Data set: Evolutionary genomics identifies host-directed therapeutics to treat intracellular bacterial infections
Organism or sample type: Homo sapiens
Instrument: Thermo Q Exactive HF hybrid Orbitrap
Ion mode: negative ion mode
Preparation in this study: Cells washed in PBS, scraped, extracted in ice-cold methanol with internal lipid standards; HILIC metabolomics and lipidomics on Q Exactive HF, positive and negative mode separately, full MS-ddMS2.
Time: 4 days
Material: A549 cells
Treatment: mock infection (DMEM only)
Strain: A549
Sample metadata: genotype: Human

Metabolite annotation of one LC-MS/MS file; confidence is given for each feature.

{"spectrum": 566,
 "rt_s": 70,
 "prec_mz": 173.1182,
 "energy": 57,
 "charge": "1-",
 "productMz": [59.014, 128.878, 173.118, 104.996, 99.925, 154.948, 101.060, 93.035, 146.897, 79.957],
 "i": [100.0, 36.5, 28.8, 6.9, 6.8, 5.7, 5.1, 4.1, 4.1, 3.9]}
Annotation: Ion formula C9H17O3-; adduct and structure open.
Assigned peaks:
m/z 59.014 C2H3O2-
m/z 93.035 C6H5O- (C3H12O2 lost)
m/z 101.060 C5H9O2- (C4H8O lost)
m/z 173.118 C9H17O3- (precursor)

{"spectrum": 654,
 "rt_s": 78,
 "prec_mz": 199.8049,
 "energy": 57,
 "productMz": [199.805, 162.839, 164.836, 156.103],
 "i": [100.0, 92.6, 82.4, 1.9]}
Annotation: No annotation.

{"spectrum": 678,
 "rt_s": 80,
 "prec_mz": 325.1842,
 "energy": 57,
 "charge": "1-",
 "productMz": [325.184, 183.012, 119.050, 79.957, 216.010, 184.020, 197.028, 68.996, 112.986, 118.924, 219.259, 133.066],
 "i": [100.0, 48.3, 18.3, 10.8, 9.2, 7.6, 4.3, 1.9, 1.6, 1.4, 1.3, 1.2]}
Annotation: Ion C18H29O3S-, likely [M-H]- of C18H30O3S; structure open. Class: Benzene and substituted derivatives.
Assigned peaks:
m/z 119.050 C8H7O-
m/z 183.012 C8H7O3S-
m/z 184.020 C8H8O3S-•
m/z 197.028 C9H9O3S-
m/z 325.184 C18H29O3S- (precursor)
Possible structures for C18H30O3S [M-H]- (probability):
4-dodecan-3-ylbenzenesulfonic acid, CCCCCCCCCC(CC)c1ccc(S(=O)(=O)O)cc1: 0.14
2-dodecan-3-ylbenzenesulfonic acid, CCCCCCCCCC(CC)c1ccccc1S(=O)(=O)O: 0.05
4-dodecan-2-ylbenzenesulfonic acid, CCCCCCCCCCC(C)c1ccc(S(=O)(=O)O)cc1: 0.05
other: 0.76

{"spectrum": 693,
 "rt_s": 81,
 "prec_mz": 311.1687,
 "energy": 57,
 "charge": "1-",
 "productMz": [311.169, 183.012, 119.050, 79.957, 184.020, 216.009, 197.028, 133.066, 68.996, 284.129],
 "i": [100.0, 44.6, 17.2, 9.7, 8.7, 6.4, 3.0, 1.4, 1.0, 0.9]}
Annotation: Ion formula C17H27O3S-; adduct and structure open. Class: Benzene and substituted derivatives.
Assigned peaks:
m/z 119.050 C8H7O-
m/z 183.012 C8H7O3S-
m/z 184.020 C8H8O3S-•
m/z 197.028 C9H9O3S-
m/z 311.169 C17H27O3S- (precursor)

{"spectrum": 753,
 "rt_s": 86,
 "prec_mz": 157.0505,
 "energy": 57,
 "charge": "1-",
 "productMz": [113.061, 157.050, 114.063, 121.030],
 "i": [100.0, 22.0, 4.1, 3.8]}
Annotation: Ion C7H9O4-, likely [M-H]- of C7H10O4; structure open.
Assigned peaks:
m/z 113.061 C6H9O2- (CO2 lost)
m/z 157.050 C7H9O4- (precursor)
Possible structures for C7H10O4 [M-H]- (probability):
1,3-dimethylcyclopropane-1,2-dicarboxylic acid, CC1C(C(=O)O)C1(C)C(=O)O: 0.23
4-oxo-3-propan-2-yloxetane-2-carboxylic acid, CC(C)C1C(=O)OC1C(=O)O: 0.06
other: 0.71

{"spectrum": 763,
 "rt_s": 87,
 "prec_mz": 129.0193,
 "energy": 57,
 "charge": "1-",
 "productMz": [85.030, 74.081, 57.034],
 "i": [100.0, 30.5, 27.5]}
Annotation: Ion C5H5O4-, likely [M-H]- of C5H6O4; structure open.
Assigned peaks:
m/z 57.034 C3H5O- (C2O3 lost)
m/z 85.030 C4H5O2- (CO2 lost)
Possible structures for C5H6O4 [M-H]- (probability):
Acetylpyruvic acid, CC(=O)CC(=O)C(=O)O: 0.31
other: 0.69

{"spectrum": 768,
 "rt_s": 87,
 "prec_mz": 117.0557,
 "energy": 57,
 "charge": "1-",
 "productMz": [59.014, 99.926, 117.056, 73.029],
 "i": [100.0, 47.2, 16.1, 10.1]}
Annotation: Ion formula C5H9O3-; adduct and structure open.
Assigned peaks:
m/z 59.014 C2H3O2- (C3H6O lost)
m/z 73.029 C3H5O2- (C2H4O lost)
m/z 117.056 C5H9O3- (precursor)

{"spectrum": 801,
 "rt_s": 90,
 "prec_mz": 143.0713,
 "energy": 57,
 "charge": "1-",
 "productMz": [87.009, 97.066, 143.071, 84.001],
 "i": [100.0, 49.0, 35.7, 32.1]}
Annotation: Ion formula C7H11O3-; adduct and structure open.
Assigned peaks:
m/z 87.009 C3H3O3- (C4H8 lost)
m/z 97.066 C6H9O- (CH2O2 lost)
m/z 143.071 C7H11O3- (precursor)

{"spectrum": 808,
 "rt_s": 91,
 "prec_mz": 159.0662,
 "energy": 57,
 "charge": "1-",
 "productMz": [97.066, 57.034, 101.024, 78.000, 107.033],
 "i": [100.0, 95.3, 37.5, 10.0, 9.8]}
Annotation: Ion formula C7H11O4-; adduct and structure open.
Assigned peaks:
m/z 57.034 C3H5O-
m/z 97.066 C6H9O- (CH2O3 lost)
m/z 101.024 C4H5O3- (C3H6O lost)

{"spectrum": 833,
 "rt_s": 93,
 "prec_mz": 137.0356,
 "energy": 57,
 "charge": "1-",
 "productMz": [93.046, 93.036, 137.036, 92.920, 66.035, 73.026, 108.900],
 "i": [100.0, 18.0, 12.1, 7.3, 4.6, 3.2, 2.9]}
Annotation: Ion C6H5N2O2-, likely [M-H]- of C6H6N2O2; structure open.
Assigned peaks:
m/z 66.035 C4H4N- (C2HNO2 lost)
m/z 93.046 C5H5N2- (CO2 lost)
m/z 137.036 C6H5N2O2- (precursor)
Possible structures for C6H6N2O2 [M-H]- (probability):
Urocanic acid, O=C(O)C=Cc1cnc[nH]1: 0.17
1H-1,3-diazepine-7-carboxylic acid, O=C(O)C1=CC=CN=CN1: 0.04
2-aminonicotinic acid, Nc1ncccc1C(=O)O: 0.03
other: 0.76

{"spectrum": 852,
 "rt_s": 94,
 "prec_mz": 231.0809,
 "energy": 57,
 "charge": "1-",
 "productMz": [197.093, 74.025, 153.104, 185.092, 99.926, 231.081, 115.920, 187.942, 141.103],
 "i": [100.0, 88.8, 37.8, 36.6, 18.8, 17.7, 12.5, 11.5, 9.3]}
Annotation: Ion formula C9H15N2O3S-; adduct and structure open.
Assigned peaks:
m/z 74.025 C2H4NO2-
m/z 141.103 C7H13N2O- (C2H2O2S lost)
m/z 153.104 C8H13N2O- (CH2O2S lost)
m/z 185.092 C8H13N2O3- (CH2S lost)
m/z 197.093 C9H13N2O3- (H2S lost)
m/z 231.081 C9H15N2O3S- (precursor)

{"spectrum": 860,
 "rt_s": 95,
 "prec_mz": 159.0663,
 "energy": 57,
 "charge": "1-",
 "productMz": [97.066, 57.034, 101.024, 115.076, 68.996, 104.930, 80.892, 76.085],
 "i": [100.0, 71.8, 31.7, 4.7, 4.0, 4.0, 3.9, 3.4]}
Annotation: Ion formula C7H11O4-; adduct and structure open.
Assigned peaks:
m/z 57.034 C3H5O-
m/z 97.066 C6H9O- (CH2O3 lost)
m/z 101.024 C4H5O3- (C3H6O lost)
m/z 115.076 C6H11O2- (CO2 lost)

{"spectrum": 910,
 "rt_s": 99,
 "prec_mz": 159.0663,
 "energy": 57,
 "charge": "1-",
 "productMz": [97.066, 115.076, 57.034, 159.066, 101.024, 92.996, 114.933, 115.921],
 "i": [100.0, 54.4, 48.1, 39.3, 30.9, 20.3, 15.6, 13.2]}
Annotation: Ion formula C7H11O4-; adduct and structure open.
Assigned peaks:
m/z 57.034 C3H5O-
m/z 97.066 C6H9O- (CH2O3 lost)
m/z 101.024 C4H5O3- (C3H6O lost)
m/z 115.076 C6H11O2- (CO2 lost)
m/z 159.066 C7H11O4- (precursor)

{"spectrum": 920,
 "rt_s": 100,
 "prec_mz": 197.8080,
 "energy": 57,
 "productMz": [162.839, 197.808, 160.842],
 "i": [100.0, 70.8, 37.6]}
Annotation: Unassigned.

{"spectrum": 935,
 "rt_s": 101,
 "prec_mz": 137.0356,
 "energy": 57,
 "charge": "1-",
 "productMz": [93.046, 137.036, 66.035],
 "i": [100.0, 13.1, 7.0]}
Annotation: Ion C6H5N2O2-, likely [M-H]- of C6H6N2O2; structure open.
Assigned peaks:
m/z 66.035 C4H4N- (C2HNO2 lost)
m/z 93.046 C5H5N2- (CO2 lost)
m/z 137.036 C6H5N2O2- (precursor)
Possible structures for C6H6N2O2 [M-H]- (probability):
2-aminonicotinic acid, Nc1ncccc1C(=O)O: 0.31
Urocanic acid, O=C(O)C=Cc1cnc[nH]1: 0.10
6-aminonicotinic acid, Nc1ccc(C(=O)O)cn1: 0.07
other: 0.52

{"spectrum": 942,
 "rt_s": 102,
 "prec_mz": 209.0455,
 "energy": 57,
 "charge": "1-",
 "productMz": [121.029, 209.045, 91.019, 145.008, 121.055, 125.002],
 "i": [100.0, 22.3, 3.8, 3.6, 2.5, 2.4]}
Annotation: Ion C10H9O5-, likely [M-H]- of C10H10O5; structure open.
Assigned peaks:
m/z 121.029 C7H5O2- (C3H4O3 lost)
m/z 209.045 C10H9O5- (precursor)
Possible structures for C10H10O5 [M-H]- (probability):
4-[(2-hydroxyethoxy)carbonyl]benzoic acid, O=C(O)c1ccc(C(=O)OCCO)cc1: 0.46
other: 0.54

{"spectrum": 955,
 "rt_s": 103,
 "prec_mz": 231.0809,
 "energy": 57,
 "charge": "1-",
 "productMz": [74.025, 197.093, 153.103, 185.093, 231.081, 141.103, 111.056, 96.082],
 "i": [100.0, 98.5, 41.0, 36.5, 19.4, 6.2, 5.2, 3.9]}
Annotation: Ion formula C9H15N2O3S-; adduct and structure open.
Assigned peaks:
m/z 74.025 C2H4NO2-
m/z 111.056 C5H7N2O-
m/z 141.103 C7H13N2O- (C2H2O2S lost)
m/z 153.103 C8H13N2O- (CH2O2S lost)
m/z 185.093 C8H13N2O3- (CH2S lost)
m/z 197.093 C9H13N2O3- (H2S lost)
m/z 231.081 C9H15N2O3S- (precursor)

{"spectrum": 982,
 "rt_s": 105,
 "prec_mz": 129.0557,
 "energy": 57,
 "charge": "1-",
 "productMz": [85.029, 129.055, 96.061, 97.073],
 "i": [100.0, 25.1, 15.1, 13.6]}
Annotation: Ion C6H9O3-, likely [M-H]- of C6H10O3; structure open.
Assigned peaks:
m/z 85.029 C4H5O2- (C2H4O lost)
m/z 129.055 C6H9O3- (precursor)
Possible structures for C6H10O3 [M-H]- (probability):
2-Oxohexanoic acid, CCCCC(=O)C(=O)O: 0.26
4-methyl-2-oxopentanoic acid, CC(C)CC(=O)C(=O)O: 0.05
4-hydroxy-2-methylidenepentanoic acid, C=C(CC(C)O)C(=O)O: 0.05
other: 0.64

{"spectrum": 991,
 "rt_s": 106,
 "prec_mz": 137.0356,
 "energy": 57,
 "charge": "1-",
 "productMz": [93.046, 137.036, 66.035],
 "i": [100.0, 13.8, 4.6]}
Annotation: Ion C6H5N2O2-, likely [M-H]- of C6H6N2O2; structure open.
Assigned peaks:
m/z 66.035 C4H4N- (C2HNO2 lost)
m/z 93.046 C5H5N2- (CO2 lost)
m/z 137.036 C6H5N2O2- (precursor)
Possible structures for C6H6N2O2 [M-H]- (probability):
2-aminonicotinic acid, Nc1ncccc1C(=O)O: 0.31
6-aminonicotinic acid, Nc1ccc(C(=O)O)cn1: 0.06
4-aminonicotinic acid, Nc1ccncc1C(=O)O: 0.06
other: 0.57

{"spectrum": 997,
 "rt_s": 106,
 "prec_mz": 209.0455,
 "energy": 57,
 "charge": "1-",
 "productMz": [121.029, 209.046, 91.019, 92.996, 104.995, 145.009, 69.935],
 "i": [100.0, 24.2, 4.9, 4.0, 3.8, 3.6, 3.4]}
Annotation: Ion C10H9O5-, likely [M-H]- of C10H10O5; structure open.
Assigned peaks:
m/z 121.029 C7H5O2- (C3H4O3 lost)
m/z 209.046 C10H9O5- (precursor)
Possible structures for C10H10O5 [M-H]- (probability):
4-[(2-hydroxyethoxy)carbonyl]benzoic acid, O=C(O)c1ccc(C(=O)OCCO)cc1: 0.45
O=C1OCCOC(O)(O)c2ccc1cc2: 0.03
other: 0.52

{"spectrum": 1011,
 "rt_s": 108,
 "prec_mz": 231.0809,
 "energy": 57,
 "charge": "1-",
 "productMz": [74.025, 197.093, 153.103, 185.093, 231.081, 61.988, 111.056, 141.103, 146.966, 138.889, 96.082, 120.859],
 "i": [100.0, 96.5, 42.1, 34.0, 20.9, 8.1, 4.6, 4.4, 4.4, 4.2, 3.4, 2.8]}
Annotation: Ion C9H15N2O3S-, likely [M-H]- of C9H16N2O3S; structure open.
Assigned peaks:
m/z 74.025 C2H4NO2-
m/z 111.056 C5H7N2O-
m/z 141.103 C7H13N2O- (C2H2O2S lost)
m/z 153.103 C8H13N2O- (CH2O2S lost)
m/z 185.093 C8H13N2O3- (CH2S lost)
m/z 197.093 C9H13N2O3- (H2S lost)
m/z 231.081 C9H15N2O3S- (precursor)
Possible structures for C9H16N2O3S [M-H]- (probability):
CCCC1NC(C(=O)NCC(=O)O)CS1 (in silico): 0.09
CC(C)C1NC(C(=O)NCC(=O)O)CS1 (in silico): 0.05
other: 0.86

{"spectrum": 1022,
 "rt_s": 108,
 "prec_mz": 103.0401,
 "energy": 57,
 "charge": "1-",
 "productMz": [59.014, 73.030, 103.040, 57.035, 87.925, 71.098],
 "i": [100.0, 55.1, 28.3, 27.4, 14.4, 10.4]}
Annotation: Ion formula C4H7O3-; adduct and structure open.
Assigned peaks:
m/z 57.035 C3H5O- (CH2O2 lost)
m/z 59.014 C2H3O2- (C2H4O lost)
m/z 73.030 C3H5O2- (CH2O lost)
m/z 103.040 C4H7O3- (precursor)
